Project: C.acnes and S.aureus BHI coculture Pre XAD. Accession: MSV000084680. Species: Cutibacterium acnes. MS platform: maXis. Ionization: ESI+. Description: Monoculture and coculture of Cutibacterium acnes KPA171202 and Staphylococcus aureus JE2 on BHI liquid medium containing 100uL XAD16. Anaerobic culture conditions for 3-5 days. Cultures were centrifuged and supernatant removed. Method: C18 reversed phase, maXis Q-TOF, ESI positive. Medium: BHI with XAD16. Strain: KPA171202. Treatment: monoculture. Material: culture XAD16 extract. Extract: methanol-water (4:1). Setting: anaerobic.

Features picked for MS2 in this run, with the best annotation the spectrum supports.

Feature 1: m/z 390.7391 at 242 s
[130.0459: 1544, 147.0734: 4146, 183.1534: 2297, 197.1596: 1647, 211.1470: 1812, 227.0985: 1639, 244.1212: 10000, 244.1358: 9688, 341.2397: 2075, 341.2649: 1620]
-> No confident match or formula.

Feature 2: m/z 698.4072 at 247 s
[183.1512: 3245, 211.1466: 4846 = C16H19+, 217.1209: 6201 = C14H17O2+, 268.1687: 2355 = C18H22NO+, 294.1830: 1968, 312.1945: 10000 = C20H26NO2+, 313.1984: 1715, 318.1682: 4375 = C18H24NO4+, 482.2979: 2581, 528.3029: 4785]
-> C32H56N7O10+; most likely C32H55N7O10 as [M+H]+. No structure assigned. Class: Polypeptides. Confidence 0.99.

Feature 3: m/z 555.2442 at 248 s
[120.0812: 1230 = C8H10N+, 136.0764: 1989, 228.1717: 401, 229.1557: 957, 245.1136: 10000 = C10H17N2O5+, 246.1170: 1178, 256.1665: 401, 283.1451: 1194]
-> C28H35N4O8+; most likely C28H34N4O8 as [M+H]+. No structure assigned. Confidence 0.97.
Structure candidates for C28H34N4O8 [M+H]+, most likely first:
  NC(Cc1ccccc1)C(=O)NC(Cc1ccc(O)cc1)C(=O)N1CCCC1C(=O)NC(CCC(=O)O)C(=O)O (in silico) (0.20)
  NC(Cc1ccc(O)cc1)C(=O)NC(Cc1ccccc1)C(=O)N1CCCC1C(=O)NC(CCC(=O)O)C(=O)O (in silico) (0.03)
  something else (0.77)

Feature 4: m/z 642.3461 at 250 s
[115.0869: 1302 = C5H11N2O+, 198.1242: 2394, 226.1196: 10000, 227.1228: 1187, 355.1629: 3979 = C17H25NO7+•, 357.1793: 1478 = C20H25N2O4+, 375.1891: 863, 455.2171: 1543 = C25H31N2O6+, 472.2421: 8403 = C25H34N3O6+, 473.2459: 2100]
-> C28H48N7O10+; most likely C28H47N7O10 as [M+H]+. No structure assigned. Confidence 0.97.
Structure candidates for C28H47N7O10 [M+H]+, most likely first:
  CCC(C)C(NC(=O)CN)C(=O)N1CCCC1C(=O)NC(CCC(N)=O)C(=O)NC(CCC(=O)O)C(=O)NC(C(=O)O)C(C)C (in silico) (0.10)
  something else (0.90)

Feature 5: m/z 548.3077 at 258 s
[136.0759: 3848 = C8H10NO+, 183.1488: 9507 = C10H19N2O+, 184.1520: 1067, 189.1232: 2433 = C8H17N2O3+, 211.1434: 5376 = C11H19N2O2+, 212.1469: 722, 235.1436: 2754 = C13H19N2O2+, 263.1396: 670, 286.1752: 10000 = C13H24N3O4+, 287.1778: 1550]
-> Ion formula C27H42N5O7+; adduct and structure open. Confidence 0.99.

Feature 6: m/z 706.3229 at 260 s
[226.1179: 858 = C10H16N3O3+, 234.1078: 411 = C8H16N3O5+, 251.1210: 819 = C13H19N2OS+, 279.1152: 692, 323.1705: 555, 331.1602: 2450 = C13H23N4O6+, 428.2125: 10000 = C18H30N5O7+, 429.2159: 2106, 704.3067: 460]
-> C32H48N7O9S+; most likely C32H47N7O9S as [M+H]+. No structure assigned. Class: Polypeptides. Confidence 0.98.
Structure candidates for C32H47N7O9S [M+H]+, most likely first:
  CSCCC(N)C(=O)NC(Cc1ccccc1)C(=O)N1CCCC1C(=O)N1CCCC1C(=O)NC(CCC(N)=O)C(=O)NC(CO)C(=O)O (in silico) (0.21)
  something else (0.79)

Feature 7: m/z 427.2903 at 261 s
[169.1330: 452 = C9H17N2O+, 185.1639: 1223 = C10H21N2O+, 215.1379: 10000 = C10H19N2O3+, 216.1411: 1028]
-> C21H39N4O5+; most likely C21H38N4O5 as [M+H]+. No structure assigned. Class: Polypeptides. Confidence 0.99.
Structure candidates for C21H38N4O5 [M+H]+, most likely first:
  CC(C)CC(NC(=O)C(N)C(C)C)C(=O)N1CCCC1C(=O)NC(C(=O)O)C(C)C (0.30)
  CCC(C)C(NC(=O)C(N)C(C)C)C(=O)N1CCCC1C(=O)NC(C(=O)O)C(C)C (in silico) (0.06)
  CC(C)CC(N)C(=O)NC(C(=O)N1CCCC1C(=O)NC(C(=O)O)C(C)C)C(C)C (in silico) (0.03)
  CCC(C)C(N)C(=O)NC(C(=O)N1CCCC1C(=O)NC(C(=O)O)C(C)C)C(C)C (in silico) (0.03)
  something else (0.58)

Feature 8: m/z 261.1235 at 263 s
[98.0602: 1658 = C5H8NO+, 107.0489: 8071 = C7H7O+, 113.0701: 1122 = C5H9N2O+, 119.0486: 1393 = C8H7O+, 136.0750: 10000 = C8H10NO+, 137.0767: 1031, 154.0728: 4915 = C7H10N2O2+•, 155.0804: 3596 = C7H11N2O2+, 188.1051: 1311, 261.1221: 1770 = precursor]
-> Level 3: C14H16N2O3 | [M+H]+ | cyclo(tyrosyl-prolyl) or isomer | O=C1C(Cc2ccc(O)cc2)N=C(O)C2CCCN12

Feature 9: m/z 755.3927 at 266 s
[184.1075: 1014 = C8H14N3O2+, 212.1027: 7031 = C9H14N3O3+, 229.1541: 10000 = C11H21N2O3+, 230.1570: 1172, 244.1287: 3232, 245.1138: 2795 = C11H13N6O+, 316.1508: 889, 440.2498: 7544, 441.2528: 1710, 489.2337: 1132]
-> C33H55N8O12+; most likely C33H54N8O12 as [M+H]+. No structure assigned. Confidence 0.97.

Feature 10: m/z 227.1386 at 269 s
[114.0556: 2133 = C5H8NO2+, 114.0916: 2188 = C6H12NO+, 125.0711: 526 = C6H9N2O+, 136.1123: 2654 = C9H14N+ (loss of C2H5NO3), 143.0816: 681 = C6H11N2O2+ (loss of C5H8O), 153.1380: 919 = C9H17N2+ (loss of C2H2O3), 170.0688: 1987 = C7H10N2O3+•, 199.1436: 3174 = C10H19N2O2+ (loss of CO), 210.1131: 537, 227.1384: 10000 = precursor]
-> Ion formula C11H19N2O3+; adduct and structure open. Confidence 1.00.

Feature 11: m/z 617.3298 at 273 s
[155.0816: 4600 = C7H11N2O2+, 157.0971: 3140 = C7H13N2O2+, 173.0918: 6050 = C7H13N2O3+, 183.1491: 10000 = C10H19N2O+, 185.0918: 7393 = C8H13N2O3+, 211.1435: 7510 = C11H19N2O2+, 298.1758: 8589 = C14H24N3O4+, 316.1866: 8247 = C14H26N3O5+, 320.1596: 2737 = C16H22N3O4+, 445.2448: 3689]
-> Ion formula C30H45N6O8+; adduct and structure open. Confidence 0.98.

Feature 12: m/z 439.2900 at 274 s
[116.0703: 1414 = C5H10NO2+, 183.1492: 10000 = C10H19N2O+, 184.1521: 1002, 211.1456: 9180, 212.1486: 1110, 229.1565: 2102 = C14H19N3+•, 324.2336: 859, 326.2120: 815 = C21H28NO2+]
-> C22H39N4O5+; most likely C22H38N4O5 as [M+H]+. No structure assigned. Confidence 0.97.
Structure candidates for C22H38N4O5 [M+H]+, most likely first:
  CC(C)CC(N)C(=O)N1CCCC1C(=O)NC(CC(C)C)C(=O)N1CCCC1C(=O)O (in silico) (0.07)
  CCC(C)C(N)C(=O)N1CCCC1C(=O)NC(CC(C)C)C(=O)N1CCCC1C(=O)O (in silico) (0.04)
  CCC(C)C(NC(=O)C1CCCN1C(=O)C(N)CC(C)C)C(=O)N1CCCC1C(=O)O (in silico) (0.03)
  something else (0.86)
